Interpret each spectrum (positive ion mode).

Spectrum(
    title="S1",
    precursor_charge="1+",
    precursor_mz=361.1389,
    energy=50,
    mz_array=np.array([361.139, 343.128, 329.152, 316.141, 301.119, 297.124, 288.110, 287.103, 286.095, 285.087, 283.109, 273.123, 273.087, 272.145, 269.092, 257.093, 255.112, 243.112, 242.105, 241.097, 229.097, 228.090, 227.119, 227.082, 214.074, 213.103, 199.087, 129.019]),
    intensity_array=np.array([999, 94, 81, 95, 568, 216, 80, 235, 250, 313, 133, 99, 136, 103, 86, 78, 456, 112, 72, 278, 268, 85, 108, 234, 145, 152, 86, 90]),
    annotation=["precursor", "C18H19N2O5+ (loss of H2O)", "", "C17H20N2O4+•", "C16H17N2O4+ (loss of C2H4O2)", "C17H17N2O3+ (loss of CH2O2 + H2O)", "C15H16N2O4+•", "C15H15N2O4+ (loss of C3H6O2)", "C15H14N2O4+•", "C15H13N2O4+ (loss of C3H8O2)", "", "C15H17N2O3+ (loss of C3H4O3)", "C14H13N2O4+ (loss of C4H8O2)", "", "C15H13N2O3+ (loss of C3H8O3)", "C14H13N2O3+", "C15H15N2O2+", "C14H15N2O2+", "C14H14N2O2+•", "C14H13N2O2+", "C13H13N2O2+", "C13H12N2O2+•", "", "C13H11N2O2+", "C12H10N2O2+•", "C13H13N2O+", "C12H11N2O+", "C5H5O4+"]
)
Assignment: Ion formula C18H21N2O6+; adduct and structure open. Confidence 0.94. Retention 0.9 min.

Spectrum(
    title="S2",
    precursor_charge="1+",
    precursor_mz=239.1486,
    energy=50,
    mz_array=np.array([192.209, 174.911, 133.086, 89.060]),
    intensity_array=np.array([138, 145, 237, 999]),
    annotation=["", "", "C6H13O3+", "C4H9O2+"]
)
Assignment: Ion formula C10H23O6+; adduct and structure open. Possibly formed in the source. Confidence 0.98. Retention 0.8 min.

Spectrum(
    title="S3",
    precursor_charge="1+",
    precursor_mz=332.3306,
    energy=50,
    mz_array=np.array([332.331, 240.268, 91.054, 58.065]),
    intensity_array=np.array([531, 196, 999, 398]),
    annotation=["precursor", "C16H34N+ (loss of C7H8)", "C7H7+", "C3H8N+"]
)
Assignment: Ion formula C23H42N+; adduct and structure open. Likely class: Benzene and substituted derivatives. Confidence 1.00. Retention 1.0 min.

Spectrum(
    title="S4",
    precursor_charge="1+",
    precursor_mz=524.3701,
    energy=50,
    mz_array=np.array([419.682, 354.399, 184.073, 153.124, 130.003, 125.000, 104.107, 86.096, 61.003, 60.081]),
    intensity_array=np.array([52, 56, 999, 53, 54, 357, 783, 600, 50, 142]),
    annotation=["", "", "C5H15NO4P+", "", "", "C2H6O4P+", "C5H14NO+", "C5H12N+", "", "C3H10N+"]
)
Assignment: LPC 18:0, C26H54NO7P, [M+H]+; lysophosphatidylcholine by its class-specific fragments. Retention 1.0 min.

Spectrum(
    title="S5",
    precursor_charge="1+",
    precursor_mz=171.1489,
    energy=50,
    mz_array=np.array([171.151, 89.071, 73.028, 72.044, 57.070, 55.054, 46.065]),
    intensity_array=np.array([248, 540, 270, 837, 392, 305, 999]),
    annotation=["", "C3H9N2O+ (loss of C6H10)", "", "C3H6NO+ (loss of C6H13N)", "C4H9+", "C4H7+", "C2H8N+"]
)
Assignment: Likely formula C9H18N2O ([M+H]+, ion C9H19N2O+). Likely class: Organic carbonic acids and derivatives. Confidence 0.97. Retention 0.8 min.
Candidates for C9H18N2O [M+H]+, with the chance of each: 3-Cyclohexyl-1,1-dimethylurea, CN(C)C(=O)NC1CCCCC1 (19%); something else (81%)

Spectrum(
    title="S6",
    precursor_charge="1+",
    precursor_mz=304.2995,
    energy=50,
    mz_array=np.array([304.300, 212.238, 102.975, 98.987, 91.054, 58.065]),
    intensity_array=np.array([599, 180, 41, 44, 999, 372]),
    annotation=["precursor", "C14H30N+ (loss of C7H8)", "", "", "C7H7+", "C3H8N+"]
)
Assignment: Ion formula C21H38N+; adduct and structure open. Likely class: Benzene and substituted derivatives. Confidence 1.00. Retention 1.0 min.

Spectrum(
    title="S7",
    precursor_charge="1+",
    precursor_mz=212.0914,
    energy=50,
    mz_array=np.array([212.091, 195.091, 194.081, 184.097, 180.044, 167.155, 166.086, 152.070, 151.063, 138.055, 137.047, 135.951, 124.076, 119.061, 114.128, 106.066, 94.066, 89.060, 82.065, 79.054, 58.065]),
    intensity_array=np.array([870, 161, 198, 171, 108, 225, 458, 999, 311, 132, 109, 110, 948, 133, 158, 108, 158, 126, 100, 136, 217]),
    annotation=["precursor", "", "C10H12NO3+ (loss of H2O)", "C9H14NO3+ (loss of CO)", "", "", "C9H12NO2+ (loss of CH2O2)", "C8H10NO2+ (loss of C2H4O2)", "C8H9NO2+•", "C7H8NO2+ (loss of C3H6O2)", "C7H7NO2+•", "", "C7H10NO+ (loss of C3H4O3)", "", "", "", "C6H8N+", "C4H9O2+", "C5H8N+", "C6H7+", "C3H8N+"]
)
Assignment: Ion formula C10H14NO4+; adduct and structure open. Confidence 1.00. Retention 0.9 min.

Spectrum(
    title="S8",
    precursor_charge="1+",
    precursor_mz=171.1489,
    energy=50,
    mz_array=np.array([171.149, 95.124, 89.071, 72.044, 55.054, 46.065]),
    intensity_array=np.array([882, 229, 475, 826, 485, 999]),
    annotation=["precursor", "", "C3H9N2O+ (loss of C6H10)", "C3H6NO+ (loss of C6H13N)", "C4H7+", "C2H8N+"]
)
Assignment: Likely formula C9H18N2O ([M+H]+, ion C9H19N2O+). Likely class: Organic carbonic acids and derivatives. Confidence 0.99. Retention 1.0 min.
Candidates for C9H18N2O [M+H]+, with the chance of each: 3-Cyclohexyl-1,1-dimethylurea, CN(C)C(=O)NC1CCCCC1 (19%); something else (81%)

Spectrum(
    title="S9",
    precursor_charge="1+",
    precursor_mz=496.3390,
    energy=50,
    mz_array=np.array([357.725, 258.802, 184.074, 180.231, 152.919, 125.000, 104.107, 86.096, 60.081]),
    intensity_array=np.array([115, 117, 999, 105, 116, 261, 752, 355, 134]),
    annotation=["", "", "C5H15NO4P+", "", "", "C2H6O4P+", "C5H14NO+", "C5H12N+", "C3H10N+"]
)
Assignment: LPC 16:0, C24H50NO7P, [M+H]+; lysophosphatidylcholine by its class-specific fragments. Retention 1.0 min.

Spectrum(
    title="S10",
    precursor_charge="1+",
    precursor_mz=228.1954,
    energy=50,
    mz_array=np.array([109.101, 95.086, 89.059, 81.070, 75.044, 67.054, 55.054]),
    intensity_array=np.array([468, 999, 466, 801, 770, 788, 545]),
    annotation=["C8H13+", "C7H11+", "", "C6H9+", "C3H7O2+", "C5H7+", "C4H7+"]
)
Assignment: Ion formula C13H26NO2+; adduct and structure open. Confidence 1.00. Retention 0.9 min.

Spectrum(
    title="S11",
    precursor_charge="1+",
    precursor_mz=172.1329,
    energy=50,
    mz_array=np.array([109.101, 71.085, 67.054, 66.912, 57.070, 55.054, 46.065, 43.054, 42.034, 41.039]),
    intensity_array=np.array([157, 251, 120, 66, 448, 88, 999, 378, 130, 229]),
    annotation=["C8H13+ (loss of CH5NO2)", "C5H11+", "C5H7+", "", "C4H9+", "C4H7+", "C2H8N+", "C3H7+", "C2H4N+", "C3H5+"]
)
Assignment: Likely formula C9H17NO2 ([M+H]+, ion C9H18NO2+). Confidence 0.97. Retention 0.9 min.
Candidates for C9H17NO2 [M+H]+, with the chance of each: gabapentin, NCC1(CC(=O)O)CCCCC1 (9%); NC(CC1CCCCC1)C(=O)O (4%); 5-butylpyrrolidine-2-carboxylic acid, CCCCC1CCC(C(=O)O)N1 (3%); something else (84%)

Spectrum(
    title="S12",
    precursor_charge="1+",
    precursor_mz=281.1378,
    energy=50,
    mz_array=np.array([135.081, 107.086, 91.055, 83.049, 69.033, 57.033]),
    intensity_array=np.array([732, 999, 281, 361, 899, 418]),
    annotation=["C9H11O+", "C8H11+", "C7H7+", "C5H7O+", "C4H5O+", "C3H5O+"]
)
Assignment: Ion formula C15H21O5+; adduct and structure open. Confidence 0.99. Retention 0.8 min.

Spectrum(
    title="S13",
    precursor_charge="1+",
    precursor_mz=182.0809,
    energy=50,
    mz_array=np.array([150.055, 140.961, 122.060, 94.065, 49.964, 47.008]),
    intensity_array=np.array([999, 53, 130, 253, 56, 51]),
    annotation=["C8H8NO2+ (loss of CH4O)", "", "C7H8NO+ (loss of C2H4O2)", "C6H8N+ (loss of C3H4O3)", "", ""]
)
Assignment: Likely formula C9H11NO3 ([M+H]+, ion C9H12NO3+). Confidence 0.98. Retention 1.0 min.
Candidates for C9H11NO3 [M+H]+, with the chance of each: 3-hydroxy-5-(methoxymethyl)-2-methylpyridine-4-carbaldehyde, COCc1cnc(C)c(O)c1C=O (13%); 1-methoxy-6-methyl-1,3-dihydrofuro[3,4-c]pyridin-7-ol, COC1OCc2cnc(C)c(O)c21 (7%); something else (80%)

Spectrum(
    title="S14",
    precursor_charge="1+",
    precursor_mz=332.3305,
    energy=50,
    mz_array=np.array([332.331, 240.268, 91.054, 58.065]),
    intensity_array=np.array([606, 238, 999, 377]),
    annotation=["precursor", "C16H34N+ (loss of C7H8)", "C7H7+", "C3H8N+"]
)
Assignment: Ion formula C23H42N+; adduct and structure open. Likely class: Benzene and substituted derivatives. Confidence 1.00. Retention 1.0 min.

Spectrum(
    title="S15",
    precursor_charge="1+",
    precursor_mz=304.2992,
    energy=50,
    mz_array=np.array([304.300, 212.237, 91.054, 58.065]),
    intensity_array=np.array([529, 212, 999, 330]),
    annotation=["precursor", "C14H30N+ (loss of C7H8)", "C7H7+", "C3H8N+"]
)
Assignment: [M]+ of C21H38N: Benzododecinium, CCCCCCCCCCCC[N+](C)(C)Cc1ccccc1, or an isomer much like it. Likely class: Benzene and substituted derivatives. Confidence 0.97. Retention 0.9 min.
Candidates for C21H38N [M]+, with the chance of each: Benzododecinium, CCCCCCCCCCCC[N+](C)(C)Cc1ccccc1 (97%); something else (3%)

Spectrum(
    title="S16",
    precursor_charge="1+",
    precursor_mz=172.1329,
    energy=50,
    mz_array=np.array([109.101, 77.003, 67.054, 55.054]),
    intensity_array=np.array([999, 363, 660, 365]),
    annotation=["C8H13+ (loss of CH5NO2)", "", "C5H7+", "C4H7+"]
)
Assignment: Ion formula C9H18NO2+; adduct and structure open. Confidence 1.00. Retention 0.8 min.

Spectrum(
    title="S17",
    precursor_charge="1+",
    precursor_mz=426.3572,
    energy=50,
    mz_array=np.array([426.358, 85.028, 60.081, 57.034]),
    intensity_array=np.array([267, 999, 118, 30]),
    annotation=["precursor", "C4H5O2+", "C3H10N+", ""]
)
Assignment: Ion formula C25H48NO4+; adduct and structure open. Likely class: Fatty Acyls. Confidence 1.00. Retention 1.0 min.

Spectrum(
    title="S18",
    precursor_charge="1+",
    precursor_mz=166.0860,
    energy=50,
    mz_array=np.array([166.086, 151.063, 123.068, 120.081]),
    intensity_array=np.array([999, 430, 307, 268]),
    annotation=["precursor", "C8H9NO2+•", "C7H9NO+•", "C8H10N+ (loss of CH2O2)"]
)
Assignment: Likely formula C9H11NO2 ([M+H]+, ion C9H12NO2+). Confidence 0.91. Retention 0.9 min.
Candidates for C9H11NO2 [M+H]+, with the chance of each: 4-(Dimethylamino)benzoic acid, CN(C)c1ccc(C(=O)O)cc1 (30%); 3-methyl-5-(methylamino)benzoic acid, CNc1cc(C)cc(C(=O)O)c1 (4%); 3-(dimethylamino)-4-hydroxybenzaldehyde, CN(C)c1cc(C=O)ccc1O (3%); something else (63%)

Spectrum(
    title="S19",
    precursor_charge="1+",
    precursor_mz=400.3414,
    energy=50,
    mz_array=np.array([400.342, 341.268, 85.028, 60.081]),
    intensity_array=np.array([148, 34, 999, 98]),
    annotation=["precursor", "", "C4H5O2+", "C3H10N+"]
)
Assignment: Ion formula C23H46NO4+; adduct and structure open. Likely class: Fatty Acyls. Confidence 1.00. Retention 0.9 min.

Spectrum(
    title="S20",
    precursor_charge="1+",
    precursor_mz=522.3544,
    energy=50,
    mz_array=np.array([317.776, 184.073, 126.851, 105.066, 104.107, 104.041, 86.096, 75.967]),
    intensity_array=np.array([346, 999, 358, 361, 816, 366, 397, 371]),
    annotation=["", "C5H15NO4P+", "", "", "C5H14NO+", "", "C5H12N+", ""]
)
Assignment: LPC 18:1, C26H52NO7P, [M+H]+; lysophosphatidylcholine by its class-specific fragments. Retention 1.0 min.

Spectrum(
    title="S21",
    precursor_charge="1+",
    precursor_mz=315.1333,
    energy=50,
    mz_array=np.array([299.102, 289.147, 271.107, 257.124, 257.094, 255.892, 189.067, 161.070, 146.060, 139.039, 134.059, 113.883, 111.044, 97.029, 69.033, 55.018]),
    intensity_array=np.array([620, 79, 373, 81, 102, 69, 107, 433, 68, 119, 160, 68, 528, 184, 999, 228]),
    annotation=["C16H15N2O4+ (loss of CH4)", "", "C15H15N2O3+ (loss of C2H4O)", "", "", "", "", "C9H9N2O+", "C9H8NO+", "C7H7O3+", "C8H8NO+", "", "C6H7O2+", "C5H5O2+", "C4H5O+", "C3H3O+"]
)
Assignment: Best ion formula, uncertain: C17H19N2O4+. Confidence 0.73. Retention 0.9 min.

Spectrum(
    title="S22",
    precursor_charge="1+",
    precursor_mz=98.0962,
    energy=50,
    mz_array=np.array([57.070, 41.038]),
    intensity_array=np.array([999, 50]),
    annotation=["C4H9+ (loss of C2H3N)", "C3H5+ (loss of C3H7N)"]
)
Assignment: Ion formula C6H12N+; adduct and structure open. Confidence 0.99. Retention 0.9 min.

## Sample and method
Organism: Homo sapiens (uninfected)
MS platform: Thermo Orbitrap Exploris 240
Dose: 41 µM
Health: uninfected
Time: 8 h
Material: red blood cells
Sample: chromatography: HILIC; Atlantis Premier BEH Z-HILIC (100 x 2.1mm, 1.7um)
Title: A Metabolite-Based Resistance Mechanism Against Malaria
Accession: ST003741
